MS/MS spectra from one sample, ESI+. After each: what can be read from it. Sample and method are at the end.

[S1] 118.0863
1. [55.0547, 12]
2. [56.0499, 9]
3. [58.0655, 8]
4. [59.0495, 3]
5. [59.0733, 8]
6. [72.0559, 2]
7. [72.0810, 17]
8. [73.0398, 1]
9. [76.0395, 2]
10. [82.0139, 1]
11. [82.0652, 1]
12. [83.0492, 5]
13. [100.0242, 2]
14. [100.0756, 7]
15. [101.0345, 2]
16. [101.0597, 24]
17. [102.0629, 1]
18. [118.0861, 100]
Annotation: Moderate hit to 5-aminopentanoate, NCCCCC(=O)O; C5H11NO2 as [M+H]+. The formula is firmer than the structure. Ambiguous: 3-Amino-2,2-dimethylpropanoic acid (CC(C)(CN)C(=O)O) fits too. Class: Organic acids and derivatives / Carboxylic acids and derivatives. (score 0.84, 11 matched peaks). tR 0.2 min.
Annotated peaks: 55.0547 C4H7+ (CH5NO2 lost) | 56.0499 C3H6N+ (C2H6O2 lost) | 58.0655 C3H8N+ (C2H4O2 lost) | 59.0495 C3H7O+ (C2H5NO lost) | 72.0810 C4H10N+ (CH2O2 lost) | 82.0652 C5H8N+ (2 H2O lost) | 83.0492 C5H7O+ (H2O + NH3 lost) | 100.0756 C5H10NO+ (H2O lost) | 101.0597 C5H9O2+ (NH3 lost) | 118.0861 C5H12NO2+ (precursor)

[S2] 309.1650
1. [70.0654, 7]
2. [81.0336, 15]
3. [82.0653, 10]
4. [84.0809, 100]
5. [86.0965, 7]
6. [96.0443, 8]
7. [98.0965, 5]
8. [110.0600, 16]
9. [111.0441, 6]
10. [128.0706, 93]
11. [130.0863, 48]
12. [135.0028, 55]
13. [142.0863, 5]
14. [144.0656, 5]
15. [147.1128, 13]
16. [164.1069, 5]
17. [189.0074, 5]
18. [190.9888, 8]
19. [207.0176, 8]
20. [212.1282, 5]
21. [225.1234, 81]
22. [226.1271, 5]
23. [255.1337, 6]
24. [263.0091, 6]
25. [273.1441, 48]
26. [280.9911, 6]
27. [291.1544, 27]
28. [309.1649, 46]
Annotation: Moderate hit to fructosyl-lysine, NC(CCCCNCC(=O)C(O)C(O)C(O)CO)C(=O)O; C12H24N2O7 as [M+H]+. The formula is firmer than the structure. Class: Organic acids and derivatives / Carboxylic acids and derivatives. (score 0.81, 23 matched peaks). tR 0.3 min.
Annotated peaks: 81.0336 C5H5O+ | 82.0653 C5H8N+ | 84.0809 C5H10N+ | 86.0965 C5H12N+ | 96.0443 C5H6NO+ | 98.0965 C6H12N+ | 110.0600 C6H8NO+ | 111.0441 C6H7O2+ | 128.0706 C6H10NO2+ | 130.0863 C6H12NO2+ | 144.0656 C6H10NO3+ | 147.1128 C6H15N2O2+ | 164.1069 C10H14NO+ | 212.1282 C11H18NO3+ (CH7NO4 lost) | 225.1234 C11H17N2O3+ (CH8O4 lost) | 255.1337 C12H19N2O4+ (3 H2O lost) | 273.1441 C12H21N2O5+ (2 H2O lost) | 291.1544 C12H23N2O6+ (H2O lost) | 309.1649 C12H25N2O7+ (precursor)

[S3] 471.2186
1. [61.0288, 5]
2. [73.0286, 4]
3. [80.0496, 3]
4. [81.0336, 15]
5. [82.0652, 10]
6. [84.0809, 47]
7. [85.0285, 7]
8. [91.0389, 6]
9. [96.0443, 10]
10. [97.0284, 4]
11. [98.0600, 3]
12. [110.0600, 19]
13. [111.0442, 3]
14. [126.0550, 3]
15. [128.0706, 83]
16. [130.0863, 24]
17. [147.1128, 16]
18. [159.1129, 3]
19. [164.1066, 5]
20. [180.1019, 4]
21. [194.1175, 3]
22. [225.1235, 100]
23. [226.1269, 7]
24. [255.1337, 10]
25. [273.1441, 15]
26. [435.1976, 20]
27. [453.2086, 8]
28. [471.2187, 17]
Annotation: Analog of fructosyl-lysine (NC(CCCCNCC(=O)C(O)C(O)C(O)CO)C(=O)O); mass difference +162.0528, +C6H10O5. 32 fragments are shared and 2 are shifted. Ion C18H35N2O12+, neutral C18H34N2O12. The link is tentative. tR 0.3 min.
Annotated peaks: 80.0496 C5H6N+ | 81.0336 C5H5O+ | 82.0652 C5H8N+ | 84.0809 C5H10N+ | 85.0285 C4H5O2+ | 96.0443 C5H6NO+ | 97.0284 C5H5O2+ | 98.0600 C5H8NO+ | 110.0600 C6H8NO+ | 111.0442 C6H7O2+ | 126.0550 C6H8NO2+ | 128.0706 C6H10NO2+ | 130.0863 C6H12NO2+ | 147.1128 C6H15N2O2+ | 164.1066 C10H14NO+ | 180.1019 C10H14NO2+ | 194.1175 C11H16NO2+ | 225.1235 C11H17N2O3+ | 255.1337 C12H19N2O4+ | 273.1441 C12H21N2O5+ | 435.1976 C18H31N2O10+ (2 H2O lost) | 453.2086 C18H33N2O11+ (H2O lost) | 471.2187 C18H35N2O12+ (precursor)

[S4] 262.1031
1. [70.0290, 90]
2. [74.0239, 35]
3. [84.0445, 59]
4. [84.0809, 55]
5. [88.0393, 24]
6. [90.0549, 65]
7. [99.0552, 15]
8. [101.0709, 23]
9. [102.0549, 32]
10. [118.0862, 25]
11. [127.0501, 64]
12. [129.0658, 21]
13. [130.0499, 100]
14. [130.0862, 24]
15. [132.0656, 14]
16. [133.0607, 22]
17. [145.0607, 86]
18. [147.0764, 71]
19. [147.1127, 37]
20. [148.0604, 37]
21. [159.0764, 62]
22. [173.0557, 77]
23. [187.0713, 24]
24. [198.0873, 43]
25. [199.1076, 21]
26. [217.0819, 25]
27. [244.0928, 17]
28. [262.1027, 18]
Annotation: C9H16N3O6+; most likely C9H15N3O6 as [M+H]+. No structure assigned. tR 0.3 min.
Annotated peaks: 70.0290 C3H4NO+ | 74.0239 C2H4NO2+ | 84.0445 C4H6NO+ | 84.0809 C5H10N+ | 88.0393 C3H6NO2+ | 90.0549 C3H8NO2+ | 99.0552 C4H7N2O+ | 101.0709 C4H9N2O+ | 102.0549 C4H8NO2+ | 118.0862 C5H12NO2+ | 127.0501 C5H7N2O2+ | 129.0658 C5H9N2O2+ | 130.0499 C5H8NO3+ | 130.0862 C6H12NO2+ | 132.0656 C5H10NO3+ | 133.0607 C4H9N2O3+ | 145.0607 C5H9N2O3+ | 147.0764 C5H11N2O3+ | 147.1127 C6H15N2O2+ | 148.0604 C5H10NO4+ | 159.0764 C6H11N2O3+ | 173.0557 C6H9N2O4+ (C3H7NO2 lost) | 187.0713 C7H11N2O4+ (C2H5NO2 lost) | 198.0873 C8H12N3O3+ (CH2O2 + H2O lost) | 217.0819 C8H13N2O5+ (CH3NO lost) | 244.0928 C9H14N3O5+ (H2O lost) | 262.1027 C9H16N3O6+ (precursor)
Structure candidates for C9H15N3O6 [M+H]+, most likely first: CC(NC(=O)CNC(=O)CC(N)C(=O)O)C(=O)O (in silico): 5% | Asp-Gly-Ala, CC(NC(=O)CNC(=O)C(N)CC(=O)O)C(=O)O: 5% | Gly-Asp-Ala, CC(NC(=O)C(CC(=O)O)NC(=O)CN)C(=O)O: 4% | other: 86%

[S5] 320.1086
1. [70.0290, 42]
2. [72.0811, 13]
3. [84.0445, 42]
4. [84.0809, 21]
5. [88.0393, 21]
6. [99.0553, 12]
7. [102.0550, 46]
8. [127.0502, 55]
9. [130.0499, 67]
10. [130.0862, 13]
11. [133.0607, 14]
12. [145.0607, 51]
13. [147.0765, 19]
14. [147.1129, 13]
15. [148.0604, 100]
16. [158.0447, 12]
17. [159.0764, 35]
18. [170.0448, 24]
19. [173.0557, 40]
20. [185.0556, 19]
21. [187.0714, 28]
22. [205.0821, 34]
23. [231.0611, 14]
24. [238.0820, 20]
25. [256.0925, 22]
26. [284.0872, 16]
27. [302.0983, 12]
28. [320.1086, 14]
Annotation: C11H18N3O8+; most likely C11H17N3O8 as [M+H]+. No structure assigned. tR 0.3 min.
Annotated peaks: 70.0290 C3H4NO+ | 72.0811 C4H10N+ | 84.0445 C4H6NO+ | 84.0809 C5H10N+ | 88.0393 C3H6NO2+ | 99.0553 C4H7N2O+ | 102.0550 C4H8NO2+ | 127.0502 C5H7N2O2+ | 130.0499 C5H8NO3+ | 130.0862 C6H12NO2+ | 133.0607 C4H9N2O3+ | 145.0607 C5H9N2O3+ | 147.0765 C5H11N2O3+ | 147.1129 C6H15N2O2+ | 148.0604 C5H10NO4+ | 158.0447 C6H8NO4+ | 159.0764 C6H11N2O3+ | 170.0448 C7H8NO4+ | 173.0557 C6H9N2O4+ | 185.0556 C7H9N2O4+ | 187.0714 C7H11N2O4+ | 205.0821 C7H13N2O5+ | 231.0611 C8H11N2O6+ (C3H7NO2 lost) | 238.0820 C10H12N3O4+ (CH6O4 lost) | 256.0925 C10H14N3O5+ (CH2O2 + H2O lost) | 284.0872 C11H14N3O6+ (2 H2O lost) | 302.0983 C11H16N3O7+ (H2O lost) | 320.1086 C11H18N3O8+ (precursor)
Structure candidates for C11H17N3O8 [M+H]+, most likely first: Asp-Gly-Glu, NC(CC(=O)O)C(=O)NCC(=O)NC(CCC(=O)O)C(=O)O: 26% | NC(CC(=O)NCC(=O)NC(CCC(=O)O)C(=O)O)C(=O)O (in silico): 4% | other: 70%

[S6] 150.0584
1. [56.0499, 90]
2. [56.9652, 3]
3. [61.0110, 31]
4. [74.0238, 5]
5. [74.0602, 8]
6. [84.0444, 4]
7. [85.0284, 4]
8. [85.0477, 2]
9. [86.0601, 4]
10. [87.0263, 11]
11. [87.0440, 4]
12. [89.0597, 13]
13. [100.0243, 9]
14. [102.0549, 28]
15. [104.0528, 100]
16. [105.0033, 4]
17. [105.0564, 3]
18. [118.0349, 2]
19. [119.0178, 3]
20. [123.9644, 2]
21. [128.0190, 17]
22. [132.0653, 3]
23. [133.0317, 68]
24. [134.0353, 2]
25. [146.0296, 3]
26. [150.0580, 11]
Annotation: Neutral formula C5H11NO2S ([M+H]+); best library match Methionine, SMILES CSCCC(N)C(=O)O. Class: Organic acids and derivatives > Carboxylic acids and derivatives. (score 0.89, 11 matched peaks). tR 0.3 min.
Annotated peaks: 56.0499 C3H6N+ (C2H6O2S lost) | 61.0110 C2H5S+ (C3H7NO2 lost) | 74.0238 C2H4NO2+ (C3H8S lost) | 74.0602 C3H8NO+ (C2H4OS lost) | 84.0444 C4H6NO+ (CH6OS lost) | 85.0284 C4H5O2+ (CH7NS lost) | 87.0263 C4H7S+ (CH5NO2 lost) | 102.0549 C4H8NO2+ (CH4S lost) | 104.0528 C4H10NS+ (CH2O2 lost) | 133.0317 C5H9O2S+ (NH3 lost) | 150.0580 C5H12NO2S+ (precursor)

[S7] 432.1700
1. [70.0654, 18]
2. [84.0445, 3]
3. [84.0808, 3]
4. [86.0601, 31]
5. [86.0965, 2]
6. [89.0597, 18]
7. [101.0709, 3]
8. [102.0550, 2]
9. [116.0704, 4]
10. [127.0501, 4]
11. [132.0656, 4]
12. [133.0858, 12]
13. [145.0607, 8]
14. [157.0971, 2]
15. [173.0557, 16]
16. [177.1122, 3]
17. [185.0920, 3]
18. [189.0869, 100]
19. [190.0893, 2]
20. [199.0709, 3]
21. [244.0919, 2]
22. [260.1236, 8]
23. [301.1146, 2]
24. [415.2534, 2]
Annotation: C16H26N5O9+; most likely C16H25N5O9 as [M+H]+. No structure assigned. tR 0.4 min.
Annotated peaks: 70.0654 C4H8N+ | 86.0601 C4H8NO+ | 89.0597 C4H9O2+ | 132.0656 C5H10NO3+ | 133.0858 C6H13O3+ | 145.0607 C5H9N2O3+ | 173.0557 C6H9N2O4+ | 189.0869 C7H13N2O4+ | 260.1236 C10H18N3O5+

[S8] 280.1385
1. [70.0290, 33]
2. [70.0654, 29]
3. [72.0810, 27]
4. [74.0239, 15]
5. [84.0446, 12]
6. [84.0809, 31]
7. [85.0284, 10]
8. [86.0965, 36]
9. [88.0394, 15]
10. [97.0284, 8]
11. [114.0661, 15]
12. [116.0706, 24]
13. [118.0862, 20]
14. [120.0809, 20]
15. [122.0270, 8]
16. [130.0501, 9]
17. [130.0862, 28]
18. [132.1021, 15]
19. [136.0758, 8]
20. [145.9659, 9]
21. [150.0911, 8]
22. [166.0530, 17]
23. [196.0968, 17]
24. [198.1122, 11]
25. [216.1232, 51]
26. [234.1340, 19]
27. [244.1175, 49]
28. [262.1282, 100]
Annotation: C11H22NO7+; most likely C11H21NO7 as [M+H]+. No structure assigned. tR 0.4 min.
Annotated peaks: 70.0290 C3H4NO+ | 70.0654 C4H8N+ | 72.0810 C4H10N+ | 74.0239 C2H4NO2+ | 84.0446 C4H6NO+ | 84.0809 C5H10N+ | 85.0284 C4H5O2+ | 86.0965 C5H12N+ | 88.0394 C3H6NO2+ | 97.0284 C5H5O2+ | 116.0706 C5H10NO2+ | 118.0862 C5H12NO2+ | 120.0809 C8H10N+ | 130.0501 C5H8NO3+ | 130.0862 C6H12NO2+ | 132.1021 C6H14NO2+ | 136.0758 C8H10NO+ | 150.0911 C9H12NO+ | 196.0968 C10H14NO3+ (CH8O4 lost) | 198.1122 C10H16NO3+ (CH6O4 lost) | 216.1232 C10H18NO4+ (CH2O2 + H2O lost) | 234.1340 C10H20NO5+ (CH2O2 lost) | 244.1175 C11H18NO5+ (2 H2O lost) | 262.1282 C11H20NO6+ (H2O lost)
Structure candidates for C11H21NO7 [M+H]+, most likely first: CC(C)C(NCC(=O)C(O)C(O)C(O)CO)C(=O)O: 21% | CC(C)C(NC(C=O)C(O)C(O)C(O)CO)C(=O)O: 11% | N-(1-Deoxy-1-fructosyl)valine, CC(C)C(NCC1(O)OC(CO)C(O)C1O)C(=O)O: 6% | N-(1-deoxy-fructopyranos-1-yl)-valine betaine, CC(C)C(NCC1(O)OCC(O)C(O)C1O)C(=O)O: 5% | CC(C)C(N)C(=O)OCC(=O)C(O)C(O)C(O)CO: 3% | other: 54%

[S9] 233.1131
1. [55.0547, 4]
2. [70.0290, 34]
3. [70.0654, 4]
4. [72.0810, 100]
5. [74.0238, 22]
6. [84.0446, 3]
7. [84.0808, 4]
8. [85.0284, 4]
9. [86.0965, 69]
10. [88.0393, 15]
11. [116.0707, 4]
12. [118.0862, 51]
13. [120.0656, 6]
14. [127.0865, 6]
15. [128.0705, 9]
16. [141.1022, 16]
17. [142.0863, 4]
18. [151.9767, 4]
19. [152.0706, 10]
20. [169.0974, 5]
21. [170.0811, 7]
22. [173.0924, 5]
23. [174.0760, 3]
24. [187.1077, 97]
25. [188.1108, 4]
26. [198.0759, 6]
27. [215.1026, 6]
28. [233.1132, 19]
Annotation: C9H17N2O5+; most likely C9H16N2O5 as [M+H]+. No structure assigned. tR 0.4 min.
Annotated peaks: 70.0290 C3H4NO+ | 72.0810 C4H10N+ | 74.0238 C2H4NO2+ | 85.0284 C4H5O2+ | 86.0965 C5H12N+ | 88.0393 C3H6NO2+ | 118.0862 C5H12NO2+ | 120.0656 C4H10NO3+ | 127.0865 C6H11N2O+ | 128.0705 C6H10NO2+ | 141.1022 C7H13N2O+ (C2H4O4 lost) | 152.0706 C8H10NO2+ (CH7NO3 lost) | 169.0974 C8H13N2O2+ (CH2O2 + H2O lost) | 170.0811 C8H12NO3+ (CH5NO2 lost) | 173.0924 C7H13N2O3+ (C2H4O2 lost) | 187.1077 C8H15N2O3+ (CH2O2 lost) | 198.0759 C9H12NO4+ (H2O + NH3 lost) | 215.1026 C9H15N2O4+ (H2O lost) | 233.1132 C9H17N2O5+ (precursor)
Structure candidates for C9H16N2O5 [M+H]+, most likely first: CC(C)C(NC(=O)CC(N)C(=O)O)C(=O)O: 46% | Aspartyl-Valine, CC(C)C(NC(=O)C(N)CC(=O)O)C(=O)O: 17% | other: 37%

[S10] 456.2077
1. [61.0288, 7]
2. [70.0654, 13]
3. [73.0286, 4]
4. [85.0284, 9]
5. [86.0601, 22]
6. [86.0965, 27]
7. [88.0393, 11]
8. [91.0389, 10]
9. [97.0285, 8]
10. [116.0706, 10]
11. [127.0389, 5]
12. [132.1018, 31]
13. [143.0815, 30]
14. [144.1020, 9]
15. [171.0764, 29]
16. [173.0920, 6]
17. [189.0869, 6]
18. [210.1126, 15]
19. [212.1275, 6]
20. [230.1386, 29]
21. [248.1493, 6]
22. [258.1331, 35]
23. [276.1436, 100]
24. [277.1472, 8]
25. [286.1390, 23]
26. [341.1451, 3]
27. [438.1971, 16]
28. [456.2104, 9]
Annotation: C18H34NO12+; most likely C18H33NO12 as [M+H]+. No structure assigned. tR 0.4 min.
Annotated peaks: 61.0288 C2H5O2+ | 70.0654 C4H8N+ | 85.0284 C4H5O2+ | 86.0601 C4H8NO+ | 86.0965 C5H12N+ | 88.0393 C3H6NO2+ | 91.0389 C3H7O3+ | 97.0285 C5H5O2+ | 116.0706 C5H10NO2+ | 127.0389 C6H7O3+ | 132.1018 C6H14NO2+ | 144.1020 C7H14NO2+ | 210.1126 C11H16NO3+ | 212.1275 C11H18NO3+ | 230.1386 C11H20NO4+ | 248.1493 C11H22NO5+ | 258.1331 C12H20NO5+ | 276.1436 C12H22NO6+ | 438.1971 C18H32NO11+ (H2O lost) | 456.2104 C18H34NO12+ (precursor)
Structure candidates for C18H33NO12 [M+H]+, most likely first: CC(C)CC(NCC1(O)OCC(O)C(OC2OC(CO)C(O)C(O)C2O)C1O)C(=O)O: 22% | CC(C)CC(NCC1(O)OC(CO)C(OC2OC(CO)C(O)C(O)C2O)C1O)C(=O)O: 13% | other: 65%

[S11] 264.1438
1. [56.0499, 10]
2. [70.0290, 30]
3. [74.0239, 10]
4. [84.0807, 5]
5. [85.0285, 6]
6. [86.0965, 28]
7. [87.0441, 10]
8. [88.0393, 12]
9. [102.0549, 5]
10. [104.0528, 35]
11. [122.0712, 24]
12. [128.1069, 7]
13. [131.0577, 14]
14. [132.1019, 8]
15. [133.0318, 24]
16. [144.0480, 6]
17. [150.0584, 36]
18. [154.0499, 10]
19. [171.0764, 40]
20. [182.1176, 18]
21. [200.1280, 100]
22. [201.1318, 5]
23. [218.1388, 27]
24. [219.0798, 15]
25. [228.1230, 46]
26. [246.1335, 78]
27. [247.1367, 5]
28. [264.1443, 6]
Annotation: C11H22NO6+; most likely C11H21NO6 as [M+H]+. No structure assigned. Class: Carboxylic acids and derivatives. tR 0.4 min.
Annotated peaks: 56.0499 C3H6N+ | 70.0290 C3H4NO+ | 74.0239 C2H4NO2+ | 84.0807 C5H10N+ | 85.0285 C4H5O2+ | 86.0965 C5H12N+ | 87.0441 C4H7O2+ | 88.0393 C3H6NO2+ | 102.0549 C4H8NO2+ | 128.1069 C7H14NO+ | 132.1019 C6H14NO2+ | 182.1176 C10H16NO2+ (CH6O4 lost) | 200.1280 C10H18NO3+ (CH2O2 + H2O lost) | 218.1388 C10H20NO4+ (CH2O2 lost) | 228.1230 C11H18NO4+ (2 H2O lost) | 246.1335 C11H20NO5+ (H2O lost) | 264.1443 C11H22NO6+ (precursor)
Structure candidates for C11H21NO6 [M+H]+, most likely first: CC(C)CC(NCC(=O)C(O)C(O)CO)C(=O)O: 19% | CC(C)CC(NCC1(O)OCC(O)C1O)C(=O)O (in silico): 6% | other: 75%

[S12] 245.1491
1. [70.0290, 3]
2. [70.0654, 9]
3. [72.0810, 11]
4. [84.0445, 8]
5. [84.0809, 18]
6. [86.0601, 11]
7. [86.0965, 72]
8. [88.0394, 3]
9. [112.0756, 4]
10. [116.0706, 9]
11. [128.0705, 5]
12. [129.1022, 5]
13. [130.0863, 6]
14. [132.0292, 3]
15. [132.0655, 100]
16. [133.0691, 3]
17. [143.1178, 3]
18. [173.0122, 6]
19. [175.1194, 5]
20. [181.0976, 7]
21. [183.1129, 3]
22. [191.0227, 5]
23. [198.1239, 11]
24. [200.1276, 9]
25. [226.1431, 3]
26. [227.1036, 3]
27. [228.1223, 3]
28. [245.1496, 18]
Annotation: C11H21N2O4+; most likely C11H20N2O4 as [M+H]+. No structure assigned. Class: Carboxylic acids and derivatives. tR 0.4 min.
Annotated peaks: 70.0654 C4H8N+ | 72.0810 C4H10N+ | 84.0445 C4H6NO+ | 84.0809 C5H10N+ | 86.0601 C4H8NO+ | 86.0965 C5H12N+ | 116.0706 C5H10NO2+ | 128.0705 C6H10NO2+ | 129.1022 C6H13N2O+ | 130.0863 C6H12NO2+ | 132.0655 C5H10NO3+ | 181.0976 C9H13N2O2+ (C2H8O2 lost) | 200.1276 C10H18NO3+ (CH3NO lost) | 245.1496 C11H21N2O4+ (precursor)
Structure candidates for C11H20N2O4 [M+H]+, most likely first: CC(C)CC(N)C(=O)N1CC(O)CC1C(=O)O: 13% | isoleucyl-hydroxyproline, CCC(C)C(N)C(=O)N1CC(O)CC1C(=O)O: 4% | other: 83%

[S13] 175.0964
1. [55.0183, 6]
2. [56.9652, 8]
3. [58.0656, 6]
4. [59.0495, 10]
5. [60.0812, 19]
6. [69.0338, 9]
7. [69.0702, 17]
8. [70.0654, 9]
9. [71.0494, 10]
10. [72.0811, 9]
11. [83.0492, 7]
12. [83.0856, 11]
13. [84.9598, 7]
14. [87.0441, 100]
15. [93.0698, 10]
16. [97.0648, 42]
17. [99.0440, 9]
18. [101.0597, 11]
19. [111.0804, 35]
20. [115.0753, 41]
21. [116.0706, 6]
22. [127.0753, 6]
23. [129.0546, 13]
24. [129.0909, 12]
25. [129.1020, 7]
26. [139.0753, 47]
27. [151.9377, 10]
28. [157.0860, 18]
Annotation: C8H15O4+; most likely C8H14O4 as [M+H]+. No structure assigned. tR 0.4 min.
Annotated peaks: 55.0183 C3H3O+ | 59.0495 C3H7O+ | 69.0338 C4H5O+ | 69.0702 C5H9+ | 71.0494 C4H7O+ | 83.0492 C5H7O+ (C3H8O3 lost) | 83.0856 C6H11+ (C2H4O4 lost) | 87.0441 C4H7O2+ (C4H8O2 lost) | 93.0698 C7H9+ (CH6O4 lost) | 97.0648 C6H9O+ (C2H6O3 lost) | 99.0440 C5H7O2+ (C3H8O2 lost) | 101.0597 C5H9O2+ (C3H6O2 lost) | 111.0804 C7H11O+ (CH2O2 + H2O lost) | 115.0753 C6H11O2+ (C2H4O2 lost) | 127.0753 C7H11O2+ (CH4O2 lost) | 129.0546 C6H9O3+ (C2H6O lost) | 129.0909 C7H13O2+ (CH2O2 lost) | 139.0753 C8H11O2+ (2 H2O lost) | 157.0860 C8H13O3+ (H2O lost)

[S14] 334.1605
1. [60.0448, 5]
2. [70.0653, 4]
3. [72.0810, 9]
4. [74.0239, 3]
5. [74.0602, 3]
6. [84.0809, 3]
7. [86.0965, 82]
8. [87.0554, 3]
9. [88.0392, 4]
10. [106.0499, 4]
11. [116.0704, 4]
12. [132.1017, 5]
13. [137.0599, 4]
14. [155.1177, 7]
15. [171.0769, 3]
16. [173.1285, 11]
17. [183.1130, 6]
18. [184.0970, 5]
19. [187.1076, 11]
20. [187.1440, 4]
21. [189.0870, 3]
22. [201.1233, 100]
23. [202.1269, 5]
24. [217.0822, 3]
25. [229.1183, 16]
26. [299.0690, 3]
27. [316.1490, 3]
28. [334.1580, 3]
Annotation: C13H24N3O7+; most likely C13H23N3O7 as [M+H]+. No structure assigned. tR 0.4 min.
Annotated peaks: 60.0448 C2H6NO+ | 72.0810 C4H10N+ | 86.0965 C5H12N+ | 88.0392 C3H6NO2+ | 106.0499 C3H8NO3+ | 132.1017 C6H14NO2+ | 155.1177 C8H15N2O+ | 173.1285 C8H17N2O2+ | 183.1130 C9H15N2O2+ | 184.0970 C9H14NO3+ | 187.1076 C8H15N2O3+ | 187.1440 C9H19N2O2+ | 201.1233 C9H17N2O3+ | 229.1183 C10H17N2O4+ | 334.1580 C13H24N3O7+ (precursor)

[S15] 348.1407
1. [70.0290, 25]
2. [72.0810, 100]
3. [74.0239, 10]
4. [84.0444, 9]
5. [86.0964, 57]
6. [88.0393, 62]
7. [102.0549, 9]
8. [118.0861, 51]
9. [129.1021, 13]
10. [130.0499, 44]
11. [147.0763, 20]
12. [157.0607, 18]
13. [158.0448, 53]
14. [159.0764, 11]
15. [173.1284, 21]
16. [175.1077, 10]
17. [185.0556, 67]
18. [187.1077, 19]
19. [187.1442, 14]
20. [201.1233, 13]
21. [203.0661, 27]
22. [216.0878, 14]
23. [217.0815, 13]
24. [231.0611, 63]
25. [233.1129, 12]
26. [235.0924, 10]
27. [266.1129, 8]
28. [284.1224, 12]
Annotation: C13H22N3O8+; most likely C13H21N3O8 as [M+H]+. No structure assigned. tR 0.4 min.
Annotated peaks: 70.0290 C3H4NO+ | 72.0810 C4H10N+ | 74.0239 C2H4NO2+ | 84.0444 C4H6NO+ | 86.0964 C5H12N+ | 88.0393 C3H6NO2+ | 102.0549 C4H8NO2+ | 118.0861 C5H12NO2+ | 129.1021 C6H13N2O+ | 130.0499 C5H8NO3+ | 147.0763 C5H11N2O3+ | 157.0607 C6H9N2O3+ | 158.0448 C6H8NO4+ | 159.0764 C6H11N2O3+ | 173.1284 C8H17N2O2+ | 175.1077 C7H15N2O3+ | 185.0556 C7H9N2O4+ | 187.1077 C8H15N2O3+ | 187.1442 C9H19N2O2+ | 201.1233 C9H17N2O3+ | 203.0661 C7H11N2O5+ | 216.0878 C9H14NO5+ | 217.0815 C8H13N2O5+ | 231.0611 C8H11N2O6+ | 233.1129 C9H17N2O5+ | 235.0924 C8H15N2O6+ | 266.1129 C12H16N3O4+ (CH6O4 lost)
Structure candidates for C13H21N3O8 [M+H]+, most likely first: Asp-Asp-Val, CC(C)C(NC(=O)C(CC(=O)O)NC(=O)C(N)CC(=O)O)C(=O)O: 47% | other: 53%

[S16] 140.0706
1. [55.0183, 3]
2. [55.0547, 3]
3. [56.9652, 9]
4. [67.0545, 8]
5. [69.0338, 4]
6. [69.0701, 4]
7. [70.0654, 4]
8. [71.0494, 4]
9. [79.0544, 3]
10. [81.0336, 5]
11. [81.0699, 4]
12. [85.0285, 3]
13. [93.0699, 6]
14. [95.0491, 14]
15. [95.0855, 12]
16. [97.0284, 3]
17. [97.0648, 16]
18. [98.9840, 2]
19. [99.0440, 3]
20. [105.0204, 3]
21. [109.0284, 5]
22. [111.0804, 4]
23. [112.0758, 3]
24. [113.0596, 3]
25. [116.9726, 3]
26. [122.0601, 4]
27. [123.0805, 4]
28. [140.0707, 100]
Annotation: The ion is C7H10NO2+. tR 0.4 min.
Annotated peaks: 55.0183 C3H3O+ (C4H7NO lost) | 55.0547 C4H7+ (C3H3NO2 lost) | 67.0545 C5H7+ (C2H3NO2 lost) | 69.0338 C4H5O+ (C3H5NO lost) | 69.0701 C5H9+ (C2HNO2 lost) | 70.0654 C4H8N+ (C3H2O2 lost) | 71.0494 C4H7O+ (C3H3NO lost) | 79.0544 C6H7+ (CH3NO2 lost) | 81.0336 C5H5O+ (C2H5NO lost) | 81.0699 C6H9+ (CHNO2 lost) | 85.0285 C4H5O2+ (C3H5N lost) | 95.0491 C6H7O+ (CH3NO lost) | 97.0284 C5H5O2+ (C2H5N lost) | 97.0648 C6H9O+ (HNCO lost) | 99.0440 C5H7O2+ (C2H3N lost) | 109.0284 C6H5O2+ (CH5N lost) | 112.0758 C6H10NO+ (CO lost) | 113.0596 C6H9O2+ (HCN lost) | 122.0601 C7H8NO+ (H2O lost) | 140.0707 C7H10NO2+ (precursor)
Structure candidates for C7H9NO2 [M+H]+, most likely first: Rolziracetam, O=C1CCC2CCC(=O)N12: 8% | 2-(methylamino)benzene-1,4-diol, CNc1cc(O)ccc1O: 4% | other: 88%

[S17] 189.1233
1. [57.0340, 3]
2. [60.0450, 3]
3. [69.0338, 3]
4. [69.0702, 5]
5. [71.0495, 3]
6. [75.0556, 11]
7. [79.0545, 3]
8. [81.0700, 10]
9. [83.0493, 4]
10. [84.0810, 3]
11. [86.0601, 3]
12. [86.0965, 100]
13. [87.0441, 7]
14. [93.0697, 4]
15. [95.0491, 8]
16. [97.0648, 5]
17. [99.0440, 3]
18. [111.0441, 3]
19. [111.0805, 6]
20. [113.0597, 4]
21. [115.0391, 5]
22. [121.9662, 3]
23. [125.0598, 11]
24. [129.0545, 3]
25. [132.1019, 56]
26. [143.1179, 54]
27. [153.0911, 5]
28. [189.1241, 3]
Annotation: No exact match. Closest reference: a known compound, CCC(=O)NC(CC(C)C)C(=O)O ([M+H]+ 188.1281), shifted by +0.9952 (+N -CH). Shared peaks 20, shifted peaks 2. Likely C8H16N2O3, observed as [M+H]+. The scaffold is a hypothesis. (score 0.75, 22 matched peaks). tR 0.5 min.
Annotated peaks: 81.0700 C6H9+ | 83.0493 C5H7O+ | 84.0810 C5H10N+ | 86.0601 C4H8NO+ | 86.0965 C5H12N+ | 93.0697 C7H9+ (CH8N2O3 lost) | 95.0491 C6H7O+ (C2H10N2O2 lost) | 97.0648 C6H9O+ (C2H8N2O2 lost) | 99.0440 C5H7O2+ (C3H10N2O lost) | 111.0441 C6H7O2+ (C2H10N2O lost) | 111.0805 C7H11O+ (CH6N2O2 lost) | 115.0391 C5H7O3+ (C3H10N2 lost) | 125.0598 C7H9O2+ (CH8N2O lost) | 129.0545 C6H9O3+ (C2H8N2 lost) | 132.1019 C6H14NO2+ (C2H3NO lost) | 143.1179 C7H15N2O+ (CH2O2 lost) | 189.1241 C8H17N2O3+ (precursor)

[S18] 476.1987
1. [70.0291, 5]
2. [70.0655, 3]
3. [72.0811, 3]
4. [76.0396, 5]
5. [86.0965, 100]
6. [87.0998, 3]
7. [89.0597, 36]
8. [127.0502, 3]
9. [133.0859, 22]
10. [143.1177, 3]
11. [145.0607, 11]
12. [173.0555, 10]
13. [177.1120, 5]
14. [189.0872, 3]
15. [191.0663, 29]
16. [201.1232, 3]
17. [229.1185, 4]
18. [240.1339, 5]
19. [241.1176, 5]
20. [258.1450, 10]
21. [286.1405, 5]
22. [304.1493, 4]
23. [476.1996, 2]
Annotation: C18H30N5O10+; most likely C18H29N5O10 as [M+H]+. No structure assigned. Class: Polypeptides. tR 0.6 min.
Annotated peaks: 70.0291 C3H4NO+ | 76.0396 C2H6NO2+ | 86.0965 C5H12N+ | 89.0597 C4H9O2+ | 133.0859 C6H13O3+ | 145.0607 C5H9N2O3+ | 173.0555 C6H9N2O4+ | 177.1120 C8H17O4+ | 191.0663 C6H11N2O5+ | 229.1185 C10H17N2O4+ | 240.1339 C11H18N3O3+ | 241.1176 C11H17N2O4+ | 258.1450 C11H20N3O4+ | 286.1405 C12H20N3O5+ | 304.1493 C12H22N3O6+ | 476.1996 C18H30N5O10+ (precursor)

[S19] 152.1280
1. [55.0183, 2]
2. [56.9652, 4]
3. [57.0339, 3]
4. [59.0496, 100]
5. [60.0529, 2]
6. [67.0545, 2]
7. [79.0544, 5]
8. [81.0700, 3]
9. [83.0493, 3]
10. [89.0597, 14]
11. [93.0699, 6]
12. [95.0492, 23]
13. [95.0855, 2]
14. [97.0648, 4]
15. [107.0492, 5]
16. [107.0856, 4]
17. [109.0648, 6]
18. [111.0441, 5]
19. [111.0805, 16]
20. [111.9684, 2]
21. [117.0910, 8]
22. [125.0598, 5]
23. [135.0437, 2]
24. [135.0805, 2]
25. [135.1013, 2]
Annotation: C6H18NO3+; most likely C6H14O3 as [M+NH4]+. No structure assigned. Class: Organooxygen compounds. tR 0.6 min.
Annotated peaks: 59.0496 C3H7O+ (C3H11NO2 lost) | 89.0597 C4H9O2+ (C2H9NO lost) | 117.0910 C6H13O2+ (H2O + NH3 lost)
Structure candidates for C6H14O3 [M+NH4]+, most likely first: poly(propylene glycol) macromolecule, CC(O)COC(C)CO: 11% | 1,1'-oxydi-2-propanol, CC(O)COCC(C)O: 7% | other: 82%

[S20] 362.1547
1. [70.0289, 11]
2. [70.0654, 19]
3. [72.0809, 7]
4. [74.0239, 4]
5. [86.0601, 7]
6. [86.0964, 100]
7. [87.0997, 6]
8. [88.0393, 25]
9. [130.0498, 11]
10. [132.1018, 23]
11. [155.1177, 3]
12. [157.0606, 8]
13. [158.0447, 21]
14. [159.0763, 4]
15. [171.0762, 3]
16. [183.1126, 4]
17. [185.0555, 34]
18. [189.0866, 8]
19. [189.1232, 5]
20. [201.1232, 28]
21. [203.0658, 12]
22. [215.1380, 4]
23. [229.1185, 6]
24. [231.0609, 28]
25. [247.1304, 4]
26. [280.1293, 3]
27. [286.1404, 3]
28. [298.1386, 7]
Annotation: C14H24N3O8+; most likely C14H23N3O8 as [M+H]+. No structure assigned. tR 0.6 min.
Annotated peaks: 70.0289 C3H4NO+ | 70.0654 C4H8N+ | 72.0809 C4H10N+ | 74.0239 C2H4NO2+ | 86.0601 C4H8NO+ | 86.0964 C5H12N+ | 88.0393 C3H6NO2+ | 130.0498 C5H8NO3+ | 132.1018 C6H14NO2+ | 157.0606 C6H9N2O3+ | 158.0447 C6H8NO4+ | 159.0763 C6H11N2O3+ | 183.1126 C9H15N2O2+ | 185.0555 C7H9N2O4+ | 189.0866 C7H13N2O4+ | 189.1232 C8H17N2O3+ | 201.1232 C9H17N2O3+ | 203.0658 C7H11N2O5+ | 229.1185 C10H17N2O4+ | 231.0609 C8H11N2O6+ | 298.1386 C13H20N3O5+ (CH2O2 + H2O lost)
Structure candidates for C14H23N3O8 [M+H]+, most likely first: Asp-Asp-Leu, CC(C)CC(NC(=O)C(CC(=O)O)NC(=O)C(N)CC(=O)O)C(=O)O: 7% | Asp-Asp-Ile, CCC(C)C(NC(=O)C(CC(=O)O)NC(=O)C(N)CC(=O)O)C(=O)O: 4% | other: 89%

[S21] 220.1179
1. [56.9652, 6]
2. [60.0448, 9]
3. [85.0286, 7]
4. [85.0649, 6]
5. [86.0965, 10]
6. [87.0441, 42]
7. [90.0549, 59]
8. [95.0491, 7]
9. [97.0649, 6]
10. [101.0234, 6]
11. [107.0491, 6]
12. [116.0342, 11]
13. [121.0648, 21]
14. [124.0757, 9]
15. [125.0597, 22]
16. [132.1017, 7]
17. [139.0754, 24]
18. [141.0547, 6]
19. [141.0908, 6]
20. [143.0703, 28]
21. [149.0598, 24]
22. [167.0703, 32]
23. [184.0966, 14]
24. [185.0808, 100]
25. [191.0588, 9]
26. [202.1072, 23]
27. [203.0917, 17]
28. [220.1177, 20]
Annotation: C9H18NO5+; most likely C9H17NO5 as [M+H]+. No structure assigned. tR 0.6 min.
Annotated peaks: 60.0448 C2H6NO+ | 85.0286 C4H5O2+ | 85.0649 C5H9O+ | 86.0965 C5H12N+ | 87.0441 C4H7O2+ | 90.0549 C3H8NO2+ | 95.0491 C6H7O+ | 97.0649 C6H9O+ | 101.0234 C4H5O3+ | 107.0491 C7H7O+ | 116.0342 C4H6NO3+ | 121.0648 C8H9O+ (CH9NO4 lost) | 124.0757 C7H10NO+ (C2H8O4 lost) | 125.0597 C7H9O2+ (C2H9NO3 lost) | 132.1017 C6H14NO2+ (C3H4O3 lost) | 139.0754 C8H11O2+ (CH7NO3 lost) | 141.0547 C7H9O3+ (C2H9NO2 lost) | 141.0908 C8H13O2+ (CH5NO3 lost) | 143.0703 C7H11O3+ (C2H7NO2 lost) | 149.0598 C9H9O2+ (H9NO3 lost) | 167.0703 C9H11O3+ (2 H2O + NH3 lost) | 184.0966 C9H14NO3+ (2 H2O lost) | 185.0808 C9H13O4+ (H2O + NH3 lost) | 202.1072 C9H16NO4+ (H2O lost) | 203.0917 C9H15O5+ (NH3 lost) | 220.1177 C9H18NO5+ (precursor)
Structure candidates for C9H17NO5 [M+H]+, most likely first: pantothenic acid, CC(C)(CO)C(O)C(=O)NCCC(=O)O: 28% | other: 72%

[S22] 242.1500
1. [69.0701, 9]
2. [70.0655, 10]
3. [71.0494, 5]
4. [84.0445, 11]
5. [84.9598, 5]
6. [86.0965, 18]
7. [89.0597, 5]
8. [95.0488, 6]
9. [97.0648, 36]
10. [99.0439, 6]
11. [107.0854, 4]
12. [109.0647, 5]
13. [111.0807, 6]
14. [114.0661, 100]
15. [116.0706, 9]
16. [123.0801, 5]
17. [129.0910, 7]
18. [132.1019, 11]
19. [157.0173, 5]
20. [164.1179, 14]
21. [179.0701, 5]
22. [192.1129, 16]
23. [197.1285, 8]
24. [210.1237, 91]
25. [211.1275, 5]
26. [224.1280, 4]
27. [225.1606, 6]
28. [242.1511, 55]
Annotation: Ion C11H20N3O3+; neutral C11H19N3O3, RDBE 4; structure open. tR 0.7 min.
Annotated peaks: 69.0701 C5H9+ | 70.0655 C4H8N+ | 71.0494 C4H7O+ | 84.0445 C4H6NO+ | 86.0965 C5H12N+ | 95.0488 C6H7O+ | 97.0648 C6H9O+ | 99.0439 C5H7O2+ | 107.0854 C8H11+ | 109.0647 C7H9O+ | 111.0807 C7H11O+ | 114.0661 C4H8N3O+ | 123.0801 C8H11O+ | 129.0910 C7H13O2+ | 132.1019 C6H14NO2+ | 164.1179 C9H14N3+ (C2H6O3 lost) | 192.1129 C10H14N3O+ (CH6O2 lost) | 197.1285 C10H17N2O2+ (CH3NO lost) | 210.1237 C10H16N3O2+ (CH4O lost) | 242.1511 C11H20N3O3+ (precursor)

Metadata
Source given for the study: environmental samples
MS platform: Q Exactive
Preparation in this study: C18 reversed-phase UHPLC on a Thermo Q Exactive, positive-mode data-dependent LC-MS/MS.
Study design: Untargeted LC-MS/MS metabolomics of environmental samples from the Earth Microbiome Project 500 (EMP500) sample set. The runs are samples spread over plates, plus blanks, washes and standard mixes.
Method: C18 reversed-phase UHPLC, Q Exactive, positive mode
Project: EMP 500 Metabolomics
Keywords: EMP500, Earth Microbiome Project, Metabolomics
